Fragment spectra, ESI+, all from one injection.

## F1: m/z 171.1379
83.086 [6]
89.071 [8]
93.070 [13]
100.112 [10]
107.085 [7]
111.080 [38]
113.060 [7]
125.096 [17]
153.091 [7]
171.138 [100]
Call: Ion C10H19O2+, likely [M+H]+ of C10H18O2; structure open. Estimated probability 0.97. Retention 255 s.
Peaks: 171.138: C10H19O2+ (precursor) | 125.096: C8H13O+ | 113.060: C6H9O2+ | 111.080: C7H11O+ | 107.085: C8H11+ | 93.070: C7H9+ | 83.086: C6H11+

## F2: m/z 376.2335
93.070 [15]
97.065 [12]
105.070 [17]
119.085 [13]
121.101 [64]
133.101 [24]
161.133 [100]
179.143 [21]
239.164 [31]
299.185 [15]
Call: Ion C18H34NO7+, likely [M+NH4]+ of C18H30O7; structure open. Estimated probability 0.98. Retention 259 s.
Peaks: 299.185: C16H27O5+ | 239.164: C14H23O3+ | 179.143: C12H19O+ | 161.133: C12H17+ | 133.101: C10H13+ | 121.101: C9H13+ | 119.085: C9H11+ | 105.070: C8H9+ | 97.065: C6H9O+ | 93.070: C7H9+

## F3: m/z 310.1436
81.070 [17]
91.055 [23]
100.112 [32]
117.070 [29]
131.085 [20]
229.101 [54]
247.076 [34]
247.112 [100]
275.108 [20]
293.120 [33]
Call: The ion is C19H20NO3+. Estimated probability 0.99. Retention 267 s.
Peaks: 247.112: C18H15O+ | 247.076: C17H11O2+ | 229.101: C18H13+ | 131.085: C10H11+ | 117.070: C9H9+ | 91.055: C7H7+ | 81.070: C6H9+

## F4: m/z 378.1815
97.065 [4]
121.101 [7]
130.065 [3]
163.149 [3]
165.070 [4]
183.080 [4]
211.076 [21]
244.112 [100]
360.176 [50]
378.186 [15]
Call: No annotation. Retention 258 s.

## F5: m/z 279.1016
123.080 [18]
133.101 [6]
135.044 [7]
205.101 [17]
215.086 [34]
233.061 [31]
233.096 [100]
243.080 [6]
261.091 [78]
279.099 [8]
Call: The ion is C18H15O3+. Estimated probability 1.00. Retention 260 s.
Peaks: 279.099: C18H15O3+ (precursor) | 261.091: C18H13O2+ | 243.080: C18H11O+ | 233.096: C17H13O+ | 233.061: C16H9O2+ | 215.086: C17H11+ | 205.101: C16H13+ | 135.044: C8H7O2+

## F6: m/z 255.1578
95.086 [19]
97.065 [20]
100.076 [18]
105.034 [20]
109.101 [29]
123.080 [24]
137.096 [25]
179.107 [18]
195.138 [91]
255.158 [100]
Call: Ion C14H23O4+, likely [M+H]+ of C14H22O4; structure open. Estimated probability 0.91. Retention 253 s.
Peaks: 255.158: C14H23O4+ (precursor) | 195.138: C12H19O2+ | 179.107: C11H15O2+ | 137.096: C9H13O+ | 109.101: C8H13+ | 105.034: C7H5O+ | 97.065: C6H9O+ | 95.086: C7H11+

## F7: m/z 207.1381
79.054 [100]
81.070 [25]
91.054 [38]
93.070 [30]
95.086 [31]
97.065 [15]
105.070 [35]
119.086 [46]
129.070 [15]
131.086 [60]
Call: The ion is C13H19O2+. Estimated probability 1.00. Retention 247 s.
Peaks: 131.086: C10H11+ | 129.070: C10H9+ | 119.086: C9H11+ | 105.070: C8H9+ | 97.065: C6H9O+ | 95.086: C7H11+ | 93.070: C7H9+ | 91.054: C7H7+ | 81.070: C6H9+ | 79.054: C6H7+

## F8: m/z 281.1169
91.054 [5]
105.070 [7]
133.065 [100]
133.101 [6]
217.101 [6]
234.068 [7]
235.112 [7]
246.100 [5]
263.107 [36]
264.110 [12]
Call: The ion is C18H17O3+. Estimated probability 1.00. Retention 292 s.
Peaks: 263.107: C18H15O2+ | 235.112: C17H15O+ | 217.101: C17H13+ | 133.101: C10H13+ | 133.065: C9H9O+ | 105.070: C8H9+ | 91.054: C7H7+

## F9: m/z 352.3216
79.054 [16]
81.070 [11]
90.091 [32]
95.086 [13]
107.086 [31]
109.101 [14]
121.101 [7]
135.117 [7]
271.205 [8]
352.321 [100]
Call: Best ion formula, uncertain: C22H42NO2+. Estimated probability 0.82. Retention 285 s.
Peaks: 352.321: C22H42NO2+ (precursor) | 135.117: C10H15+ | 121.101: C9H13+ | 109.101: C8H13+ | 107.086: C8H11+ | 95.086: C7H11+ | 90.091: C4H12NO+ | 81.070: C6H9+ | 79.054: C6H7+

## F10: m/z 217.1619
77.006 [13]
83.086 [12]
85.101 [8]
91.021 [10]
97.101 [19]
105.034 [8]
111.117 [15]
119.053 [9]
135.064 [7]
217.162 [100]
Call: Ion C12H25OS+, likely [M+H]+ of C12H24OS; structure open. Estimated probability 0.95. Retention 265 s.
Peaks: 217.162: C12H25OS+ (precursor) | 119.053: C5H11OS+ | 111.117: C8H15+ | 97.101: C7H13+ | 91.021: C3H7OS+ | 85.101: C6H13+ | 83.086: C6H11+ | 77.006: C2H5OS+

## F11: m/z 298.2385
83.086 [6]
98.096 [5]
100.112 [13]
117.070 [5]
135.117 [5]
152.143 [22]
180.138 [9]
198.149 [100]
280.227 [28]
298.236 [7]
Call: Ion C17H32NO3+, likely [M+H]+ of C17H31NO3; structure open. Likely class: Fatty Acyls. Estimated probability 0.96. Retention 265 s.
Chance of each structure for C17H31NO3 [M+H]+: O=C(O)CCCCCCCCCC(=O)NC1CCCCC1 (in silico), p=16% | CC(C)CCC(C(=O)O)C(C)CC(=O)NC1CCCCC1, p=7% | 2-[4-(cyclohexylamino)-4-oxobutan-2-yl]heptanoic acid, CCCCCC(C(=O)O)C(C)CC(=O)NC1CCCCC1, p=5% | not listed, p=72%
Peaks: 298.236: C17H32NO3+ (precursor) | 280.227: C17H30NO2+ | 198.149: C11H20NO2+ | 180.138: C11H18NO+ | 152.143: C10H18N+ | 135.117: C10H15+ | 117.070: C9H9+ | 100.112: C6H14N+ | 98.096: C6H12N+ | 83.086: C6H11+

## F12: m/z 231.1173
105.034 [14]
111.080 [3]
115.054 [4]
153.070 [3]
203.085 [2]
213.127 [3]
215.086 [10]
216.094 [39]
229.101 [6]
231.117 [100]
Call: The ion is C18H15+. Estimated probability 0.91. Retention 273 s.
Peaks: 231.117: C18H15+ (precursor) | 216.094: C17H12+• | 215.086: C17H11+ | 203.085: C16H11+ | 153.070: C12H9+ | 115.054: C9H7+

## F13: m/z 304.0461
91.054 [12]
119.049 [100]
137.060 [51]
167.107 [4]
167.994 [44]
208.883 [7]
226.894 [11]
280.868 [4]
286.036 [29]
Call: Ion C15H14NO2S2+, likely [M+H]+ of C15H13NO2S2; structure open. Likely class: Benzothiazoles. Estimated probability 0.97. Retention 289 s.
Peaks: 286.036: C15H12NOS2+ | 167.994: C7H6NS2+ | 137.060: C8H9O2+ | 119.049: C8H7O+ | 91.054: C7H7+

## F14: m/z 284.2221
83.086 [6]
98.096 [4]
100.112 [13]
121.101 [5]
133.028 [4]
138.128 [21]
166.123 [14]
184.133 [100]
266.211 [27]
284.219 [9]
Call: Ion C16H30NO3+, likely [M+H]+ of C16H29NO3; structure open. Likely class: Fatty Acyls. Estimated probability 0.97. Retention 244 s.
Chance of each structure for C16H29NO3 [M+H]+: O=C(O)CCCCCCCCC(=O)NC1CCCCC1 (in silico), p=19% | not listed, p=81%
Peaks: 284.219: C16H30NO3+ (precursor) | 266.211: C16H28NO2+ | 184.133: C10H18NO2+ | 166.123: C10H16NO+ | 138.128: C9H16N+ | 121.101: C9H13+ | 100.112: C6H14N+ | 98.096: C6H12N+ | 83.086: C6H11+

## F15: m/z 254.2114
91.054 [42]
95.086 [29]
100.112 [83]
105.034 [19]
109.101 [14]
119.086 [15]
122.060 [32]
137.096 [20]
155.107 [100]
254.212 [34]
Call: The ion is C15H28NO2+. Estimated probability 0.99. Retention 277 s.
Peaks: 254.212: C15H28NO2+ (precursor) | 155.107: C9H15O2+ | 137.096: C9H13O+ | 122.060: C7H8NO+ | 119.086: C9H11+ | 109.101: C8H13+ | 105.034: C7H5O+ | 100.112: C6H14N+ | 95.086: C7H11+ | 91.054: C7H7+

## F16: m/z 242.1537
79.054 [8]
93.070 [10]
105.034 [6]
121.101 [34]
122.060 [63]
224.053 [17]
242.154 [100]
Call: The ion is C16H20NO+. Likely class: Benzene and substituted derivatives. Estimated probability 1.00. Retention 286 s.
Peaks: 242.154: C16H20NO+ (precursor) | 122.060: C7H8NO+ | 121.101: C9H13+ | 105.034: C7H5O+ | 93.070: C7H9+ | 79.054: C6H7+

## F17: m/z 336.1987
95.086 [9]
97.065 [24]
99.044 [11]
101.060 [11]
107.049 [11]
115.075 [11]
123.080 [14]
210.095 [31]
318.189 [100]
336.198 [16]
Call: Best ion formula, uncertain: C19H30NO2S+. Estimated probability 0.81. Retention 248 s.
Chance of each structure for C19H29NO2S [M+H]+: CCC(=O)C(C)CCCC(C)=CCC(O)C=Cc1csc(C)n1, p=10% | CC=CC(C)CCCC1OC1CC(O)C(C)=Cc1csc(C)n1, p=3% | not listed, p=87%
Peaks: 336.198: C19H30NO2S+ (precursor) | 318.189: C19H28NOS+ | 210.095: C11H16NOS+ | 115.075: C6H11O2+ | 107.049: C7H7O+ | 101.060: C5H9O2+ | 99.044: C5H7O2+ | 97.065: C6H9O+ | 95.086: C7H11+

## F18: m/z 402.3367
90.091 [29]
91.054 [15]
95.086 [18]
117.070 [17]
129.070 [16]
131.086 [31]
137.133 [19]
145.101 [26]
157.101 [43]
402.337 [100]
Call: Ion C26H44NO2+, likely [M+H]+ of C26H43NO2; structure open. Estimated probability 0.72. Retention 291 s.
Peaks: 402.337: C26H44NO2+ (precursor) | 157.101: C12H13+ | 145.101: C11H13+ | 137.133: C10H17+ | 131.086: C10H11+ | 129.070: C10H9+ | 117.070: C9H9+ | 95.086: C7H11+ | 91.054: C7H7+ | 90.091: C4H12NO+

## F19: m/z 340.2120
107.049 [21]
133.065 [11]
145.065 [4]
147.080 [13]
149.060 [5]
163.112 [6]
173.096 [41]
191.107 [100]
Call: The ion is C18H30NO5+. Estimated probability 0.97. Retention 250 s.
Peaks: 191.107: C12H15O2+ | 173.096: C12H13O+ | 163.112: C11H15O+ | 149.060: C9H9O2+ | 147.080: C10H11O+ | 133.065: C9H9O+ | 107.049: C7H7O+

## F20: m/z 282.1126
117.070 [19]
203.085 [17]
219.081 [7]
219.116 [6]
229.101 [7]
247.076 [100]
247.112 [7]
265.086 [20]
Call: Best ion formula, uncertain: C17H16NO3+. Estimated probability 0.65. Retention 266 s.
Peaks: 265.086: C17H13O3+ | 247.076: C17H11O2+ | 219.081: C16H11O+ | 203.085: C16H11+ | 117.070: C9H9+

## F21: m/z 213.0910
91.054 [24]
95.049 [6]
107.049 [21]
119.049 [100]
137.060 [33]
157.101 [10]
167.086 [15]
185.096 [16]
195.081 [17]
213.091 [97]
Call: The ion is C14H13O2+. Estimated probability 1.00. Retention 246 s.
Peaks: 213.091: C14H13O2+ (precursor) | 195.081: C14H11O+ | 185.096: C13H13O+ | 167.086: C13H11+ | 157.101: C12H13+ | 137.060: C8H9O2+ | 119.049: C8H7O+ | 107.049: C7H7O+ | 95.049: C6H7O+ | 91.054: C7H7+

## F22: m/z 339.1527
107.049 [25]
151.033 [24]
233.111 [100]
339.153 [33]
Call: Ion C20H23N2OS+, likely [M+H]+ of C20H22N2OS; structure open. Estimated probability 0.99. Retention 245 s.
Peaks: 339.153: C20H23N2OS+ (precursor) | 233.111: C13H17N2S+ | 151.033: C7H7N2S+ | 107.049: C7H7O+

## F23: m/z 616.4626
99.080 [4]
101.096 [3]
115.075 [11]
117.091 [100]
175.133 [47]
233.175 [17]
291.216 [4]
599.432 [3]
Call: PPG (10), CC(O)COC(C)COC(C)COC(C)COC(C)COC(C)COC(C)COC(C)COC(C)COC(C)CO or a close isomer (C30H62O11, [M+NH4]+). Likely class: Organooxygen compounds. Estimated probability 0.95. Retention 266 s.
Chance of each structure for C30H62O11 [M+NH4]+: PPG (10), CC(O)COC(C)COC(C)COC(C)COC(C)COC(C)COC(C)COC(C)COC(C)COC(C)CO, p=48% | CC(O)COC(C)COC(C)COC(C)COC(C)COCC(C)OCC(C)OCC(C)OCC(C)OCC(C)O, p=10% | not listed, p=42%
Peaks: 291.216: C15H31O5+ | 233.175: C12H25O4+ | 175.133: C9H19O3+ | 117.091: C6H13O2+ | 115.075: C6H11O2+

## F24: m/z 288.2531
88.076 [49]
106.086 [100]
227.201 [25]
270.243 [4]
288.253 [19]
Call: Lauryl diethanolamide, CCCCCCCCCCCC(=O)N(CCO)CCO or a close isomer (C16H33NO3, [M+H]+). Likely class: Fatty Acyls. Estimated probability 0.99. Retention 290 s.
Chance of each structure for C16H33NO3 [M+H]+: Lauryl diethanolamide, CCCCCCCCCCCC(=O)N(CCO)CCO, p=16% | not listed, p=84%
Peaks: 288.253: C16H34NO3+ (precursor) | 270.243: C16H32NO2+ | 227.201: C14H27O2+ | 106.086: C4H12NO2+ | 88.076: C4H10NO+

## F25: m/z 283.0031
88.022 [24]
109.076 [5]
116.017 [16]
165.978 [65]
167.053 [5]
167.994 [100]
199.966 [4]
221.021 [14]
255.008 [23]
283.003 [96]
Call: Ion C11H11N2OS3+, likely [M+H]+ of C11H10N2OS3; structure open. Likely class: Benzothiazoles. Estimated probability 0.99. Retention 272 s.
Chance of each structure for C11H10N2OS3 [M+H]+: O=C1SCCC1NSc1nc2ccccc2s1 (in silico), p=10% | not listed, p=90%
Peaks: 283.003: C11H11N2OS3+ (precursor) | 255.008: C10H11N2S3+ | 221.021: C10H9N2S2+ | 167.994: C7H6NS2+ | 165.978: C7H4NS2+ | 116.017: C4H6NOS+ | 88.022: C3H6NS+

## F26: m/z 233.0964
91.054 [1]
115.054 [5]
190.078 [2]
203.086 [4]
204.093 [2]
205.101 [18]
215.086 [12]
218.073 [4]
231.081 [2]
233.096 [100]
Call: The ion is C17H13O+. Estimated probability 1.00. Retention 292 s.
Peaks: 233.096: C17H13O+ (precursor) | 218.073: C16H10O+• | 215.086: C17H11+ | 205.101: C16H13+ | 203.086: C16H11+ | 190.078: C15H10+• | 115.054: C9H7+ | 91.054: C7H7+

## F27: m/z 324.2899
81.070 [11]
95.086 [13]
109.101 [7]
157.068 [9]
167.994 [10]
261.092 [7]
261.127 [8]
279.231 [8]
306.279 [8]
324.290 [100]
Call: The ion is C20H38NO2+. Estimated probability 0.98. Retention 272 s.
Peaks: 324.290: C20H38NO2+ (precursor) | 306.279: C20H36NO+ | 279.231: C18H31O2+ | 109.101: C8H13+ | 95.086: C7H11+ | 81.070: C6H9+

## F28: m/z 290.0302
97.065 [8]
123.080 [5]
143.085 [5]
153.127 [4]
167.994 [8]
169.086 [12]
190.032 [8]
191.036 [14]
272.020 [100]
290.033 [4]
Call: Ion C14H12NO2S2+, likely [M+H]+ of C14H11NO2S2; structure open. Likely class: Benzothiazoles. Estimated probability 0.92. Retention 255 s.
Peaks: 290.033: C14H12NO2S2+ (precursor) | 272.020: C14H10NOS2+ | 190.032: C10H8NOS+ | 167.994: C7H6NS2+ | 143.085: C11H11+

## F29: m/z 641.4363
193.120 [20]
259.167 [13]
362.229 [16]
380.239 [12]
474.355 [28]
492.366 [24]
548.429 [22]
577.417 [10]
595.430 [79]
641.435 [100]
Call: No confident match or formula. Retention 293 s.

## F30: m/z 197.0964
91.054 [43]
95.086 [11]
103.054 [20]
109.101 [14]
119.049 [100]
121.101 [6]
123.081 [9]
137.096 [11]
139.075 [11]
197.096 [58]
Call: The ion is C14H13O+. Estimated probability 1.00. Retention 260 s.
Peaks: 197.096: C14H13O+ (precursor) | 119.049: C8H7O+ | 103.054: C8H7+ | 91.054: C7H7+

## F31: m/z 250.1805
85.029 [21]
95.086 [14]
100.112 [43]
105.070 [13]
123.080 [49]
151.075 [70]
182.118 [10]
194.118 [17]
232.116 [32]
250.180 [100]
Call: Best ion formula, uncertain: C15H24NO2+. Estimated probability 0.82. Retention 261 s.
Peaks: 250.180: C15H24NO2+ (precursor) | 194.118: C11H16NO2+ | 182.118: C10H16NO2+ | 151.075: C9H11O2+ | 105.070: C8H9+ | 100.112: C6H14N+ | 95.086: C7H11+ | 85.029: C4H5O2+

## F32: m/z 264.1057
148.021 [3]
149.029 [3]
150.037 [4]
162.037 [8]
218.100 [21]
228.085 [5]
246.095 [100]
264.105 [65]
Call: Ion C14H18NO2S+, likely [M+H]+ of C14H17NO2S; structure open. Likely class: Benzothiazoles. Estimated probability 1.00. Retention 259 s.
Chance of each structure for C14H17NO2S [M+H]+: 7-(1,3-benzothiazol-2-yl)heptanoic acid, O=C(O)CCCCCCc1nc2ccccc2s1 (in silico), p=22% | not listed, p=78%
Peaks: 264.105: C14H18NO2S+ (precursor) | 246.095: C14H16NOS+ | 228.085: C14H14NS+ | 218.100: C13H16NS+ | 162.037: C9H8NS+

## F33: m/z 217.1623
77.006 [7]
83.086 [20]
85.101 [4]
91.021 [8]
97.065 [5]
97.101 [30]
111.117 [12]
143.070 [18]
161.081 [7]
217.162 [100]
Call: Ion C12H25OS+, likely [M+H]+ of C12H24OS; structure open. Estimated probability 0.94. Retention 244 s.
Peaks: 217.162: C12H25OS+ (precursor) | 111.117: C8H15+ | 97.101: C7H13+ | 97.065: C6H9O+ | 91.021: C3H7OS+ | 85.101: C6H13+ | 83.086: C6H11+ | 77.006: C2H5OS+

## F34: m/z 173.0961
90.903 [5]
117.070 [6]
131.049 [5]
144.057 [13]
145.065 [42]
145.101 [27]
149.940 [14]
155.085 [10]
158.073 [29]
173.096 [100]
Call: The ion is C12H13O+. Estimated probability 1.00. Retention 250 s.
Peaks: 173.096: C12H13O+ (precursor) | 158.073: C11H10O+• | 155.085: C12H11+ | 145.101: C11H13+ | 145.065: C10H9O+ | 144.057: C10H8O+• | 131.049: C9H7O+ | 117.070: C9H9+

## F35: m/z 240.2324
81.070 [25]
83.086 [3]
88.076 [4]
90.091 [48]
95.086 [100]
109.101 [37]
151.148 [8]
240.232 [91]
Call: The ion is C15H30NO+. Estimated probability 1.00. Retention 246 s.
Peaks: 240.232: C15H30NO+ (precursor) | 151.148: C11H19+ | 109.101: C8H13+ | 95.086: C7H11+ | 90.091: C4H12NO+ | 88.076: C4H10NO+ | 81.070: C6H9+

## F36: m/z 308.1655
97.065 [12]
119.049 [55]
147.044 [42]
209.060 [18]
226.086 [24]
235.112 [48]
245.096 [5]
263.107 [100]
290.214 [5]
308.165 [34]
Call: The ion is C20H22NO2+. Estimated probability 0.94. Retention 277 s.
Peaks: 308.165: C20H22NO2+ (precursor) | 263.107: C18H15O2+ | 245.096: C18H13O+ | 235.112: C17H15O+ | 226.086: C14H12NO2+ | 209.060: C14H9O2+ | 147.044: C9H7O2+ | 119.049: C8H7O+ | 97.065: C6H9O+

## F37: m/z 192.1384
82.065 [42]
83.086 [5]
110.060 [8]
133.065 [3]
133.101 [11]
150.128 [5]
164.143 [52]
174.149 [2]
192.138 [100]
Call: Ion C12H18NO+, likely [M+H]+ of C12H17NO; structure open. Estimated probability 0.96. Retention 257 s.
Chance of each structure for C12H17NO [M+H]+: 5-cyclohexyl-1-methylpyrrole-2-carbaldehyde, Cn1c(C=O)ccc1C1CCCCC1, p=45% | 5-cyclohexyl-1-methylpyrrole-3-carbaldehyde, Cn1cc(C=O)cc1C1CCCCC1, p=11% | not listed, p=44%
Peaks: 192.138: C12H18NO+ (precursor) | 164.143: C11H18N+ | 150.128: C10H16N+ | 133.101: C10H13+ | 133.065: C9H9O+ | 110.060: C6H8NO+ | 83.086: C6H11+ | 82.065: C5H8N+

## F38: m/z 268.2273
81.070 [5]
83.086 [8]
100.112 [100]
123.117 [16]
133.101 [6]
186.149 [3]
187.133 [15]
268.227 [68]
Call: The ion is C16H30NO2+. Estimated probability 1.00. Retention 254 s.
Peaks: 268.227: C16H30NO2+ (precursor) | 133.101: C10H13+ | 123.117: C9H15+ | 100.112: C6H14N+ | 83.086: C6H11+ | 81.070: C6H9+

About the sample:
Organism or sample type: Marinobacter
Mass spectrometer: Q Exactive
Preparation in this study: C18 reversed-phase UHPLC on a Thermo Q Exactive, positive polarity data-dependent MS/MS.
Treatment: iron 3 mM
Study: Bacterial inhibitory zone exp 20190118
Accession: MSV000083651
